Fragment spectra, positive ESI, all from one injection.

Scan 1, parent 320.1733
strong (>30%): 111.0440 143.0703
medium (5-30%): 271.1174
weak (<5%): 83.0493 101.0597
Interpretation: No annotation. Elutes at 611 s.

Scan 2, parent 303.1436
strong (>30%): 111.0442 [C6H7O2+] 143.0703 [C7H11O3+]
medium (5-30%): 83.0493 [C5H7O+] 101.0600 [C5H9O2+] 115.0391 [C5H7O3+] 188.0707 193.0861 [C11H13O3+] 207.1015 [C12H15O3+ (loss of C2H8O4)] 225.1120 [C12H17O4+ (loss of C2H6O3)] 267.1227 [C14H19O5+ (loss of 2 H2O)] 285.0750
weak (<5%): 165.0911 [C10H13O2+] 253.1069 [C13H17O5+ (loss of CH6O2)] 285.1320 [C14H21O6+ (loss of H2O)]
Interpretation: Ion formula C14H23O7+; adduct and structure open. Elutes at 604 s.
Candidates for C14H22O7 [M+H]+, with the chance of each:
  6-O-(6-methoxy-6-oxohexanoyl) 1-O-methyl hexanedioate, COC(=O)CCCCC(=O)OC(=O)CCCCC(=O)OC 11%
  something else 89%

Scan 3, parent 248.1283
strong (>30%): 130.0651 [C9H8N+] 176.0706 [C10H10NO2+ (loss of C4H8O)]
medium (5-30%): 132.0444 [C8H6NO+] 148.0756 [C9H10NO+] 158.0602 [C10H8NO+ (loss of C4H10O2)] 248.1282 [C14H18NO3+ (precursor)]
weak (<5%): 120.0809
Interpretation: Likely formula C14H17NO3 ([M+H]+, ion C14H18NO3+). Elutes at 619 s.

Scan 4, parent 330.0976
strong (>30%): 130.0652 [C9H8N+] 270.0760 [C15H12NO4+ (loss of C2H4O2)]
medium (5-30%): 141.0181 [C6H5O4+] 180.0810 [C13H10N+] 189.0785 [C11H11NO2+•] 194.0963 [C14H12N+] 208.0754 [C14H10NO+] 226.0856 [C14H12NO2+] 240.1012 [C15H14NO2+ (loss of C2H2O4)] 312.0857 [C17H14NO5+ (loss of H2O)] 330.0959 [C17H16NO6+ (precursor)]
weak (<5%): 123.0080 222.0908 [C15H12NO+] 224.0705
Interpretation: Likely formula C17H15NO6 ([M+H]+, ion C17H16NO6+). Class: Indoles and derivatives. Elutes at 610 s.

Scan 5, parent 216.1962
strong (>30%): 83.0857 [C6H11+] 97.1013 [C7H13+] 163.1482 [C12H19+ (loss of 2 H2O + NH3)] 181.1588 [C12H21O+ (loss of H2O + NH3)]
medium (5-30%): 81.0701 [C6H9+] 93.0700 [C7H9+] 95.0856 [C7H11+] 97.0648 [C6H9O+] 107.0855 [C8H11+] 111.0803 [C7H11O+] 121.1011 [C9H13+ (loss of C3H13NO2)] 125.0962 135.1172 [C10H15+ (loss of C2H11NO2)] 198.1853 [C12H24NO+ (loss of H2O)]
Interpretation: Ion formula C12H26NO2+; adduct and structure open. Elutes at 630 s.

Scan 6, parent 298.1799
strong (>30%): 298.1799 [C19H24NO2+ (precursor)]
medium (5-30%): 159.0805 [C11H11O+] 184.1121 [C13H14N+]
weak (<5%): 91.0542 131.0490 [C9H7O+] 131.0853 [C10H11+] 144.0569 150.1280 181.0758 233.0422 250.9384 257.0570
Interpretation: Ion formula C19H24NO2+; adduct and structure open. Elutes at 624 s.

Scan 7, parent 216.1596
strong (>30%): 86.0965 [C5H12N+] 146.1175 [C7H16NO2+ (loss of C4H6O)]
medium (5-30%): 156.1384 [C9H18NO+ (loss of C2H4O2)]
weak (<5%): 184.1332
Interpretation: Likely formula C11H21NO3 ([M+H]+, ion C11H22NO3+). Class: Carboxylic acids and derivatives. Elutes at 589 s.

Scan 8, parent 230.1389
strong (>30%): 170.1175 [C9H16NO2+ (loss of C2H4O2)] 177.1274 195.1380 230.1387 [C11H20NO4+ (precursor)]
medium (5-30%): 109.1011 [C8H13+] 114.0546 [C5H8NO2+] 121.1011 [C9H13+] 128.1069 [C7H14NO+] 137.0962 [C9H13O+ (loss of C2H7NO3)] 149.1325 188.1280 [C9H18NO3+ (loss of C2H2O)] 213.1488
weak (<5%): 111.0805 119.0853 [C9H11+]
Interpretation: Ion formula C11H20NO4+; adduct and structure open. Elutes at 587 s.

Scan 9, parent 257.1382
strong (>30%): 185.0809 [C9H13O4+ (loss of C4H8O)]
medium (5-30%): 101.0597 [C5H9O2+] 105.0698 [C8H9+] 113.0233 [C5H5O3+] 131.0338 [C5H7O4+] 139.0748 [C8H11O2+] 157.0861 [C8H13O3+] 257.1390 [C13H21O5+ (precursor)]
weak (<5%): 111.0441 129.0543 201.1386
Interpretation: Best formula C13H20O5 as [M+H]+; not identified further. Elutes at 614 s.

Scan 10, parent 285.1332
strong (>30%): 111.0441 [C6H7O2+] 115.0390 [C5H7O3+] 143.0703 [C7H11O3+] 165.0911 [C10H13O2+] 193.0860 [C11H13O3+ (loss of C3H8O3)] 207.1015 [C12H15O3+ (loss of C2H6O3)] 225.1123 [C12H17O4+ (loss of C2H4O2)]
medium (5-30%): 83.0494 [C5H7O+] 123.0804 [C8H11O+] 151.0754 [C9H11O2+] 175.0753 [C11H11O2+] 211.0964 [C11H15O4+ (loss of C3H6O2)] 221.0814 [C12H13O4+ (loss of C2H8O2)] 267.1225 [C14H19O5+ (loss of H2O)]
Interpretation: Ion formula C14H21O6+; adduct and structure open. Elutes at 619 s.

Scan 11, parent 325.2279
strong (>30%): 86.0965 [C5H12N+] 91.0543 [C7H7+ benzyl/tropylium] 233.1648 [C14H21N2O+ (loss of C7H8)] 325.2279 [C21H29N2O+ (precursor)]
medium (5-30%): 84.0810 [C5H10N+] 197.0781
Interpretation: Best structure, with high confidence: Denatonium, CC[N+](CC)(CC(=O)Nc1c(C)cccc1C)Cc1ccccc1 (C21H29N2O, [M]+). Class: Carboxylic acids and derivatives. Elutes at 611 s.
Candidates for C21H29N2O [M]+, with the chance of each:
  Denatonium, CC[N+](CC)(CC(=O)Nc1c(C)cccc1C)Cc1ccccc1 90%
  something else 10%

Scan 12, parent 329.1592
strong (>30%): 111.0441 [C6H7O2+] 129.0546 [C6H9O3+]
medium (5-30%): 83.0494 [C5H7O+] 127.0754 [C7H11O2+] 179.0704 [C10H11O3+] 197.0811 [C10H13O4+] 207.0652 225.0753 [C11H13O5+] 239.0914 [C12H15O5+ (loss of C4H10O2)] 311.1490 [C16H23O6+ (loss of H2O)]
weak (<5%): 161.0595 [C10H9O2+] 165.0549 257.1038 329.1591 [C16H25O7+ (precursor)]
Interpretation: Tentative composition C16H25O7+. Elutes at 603 s.

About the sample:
Species: Serratia plymuthica
Instrument: Q-Exactive
Study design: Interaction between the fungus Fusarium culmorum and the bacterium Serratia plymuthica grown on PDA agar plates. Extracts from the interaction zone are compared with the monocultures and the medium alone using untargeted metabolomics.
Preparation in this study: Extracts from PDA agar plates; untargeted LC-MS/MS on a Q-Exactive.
Treatment: monoculture
Medium: PDA agar
Data set: Fusarium - Serratia Interaction
Repository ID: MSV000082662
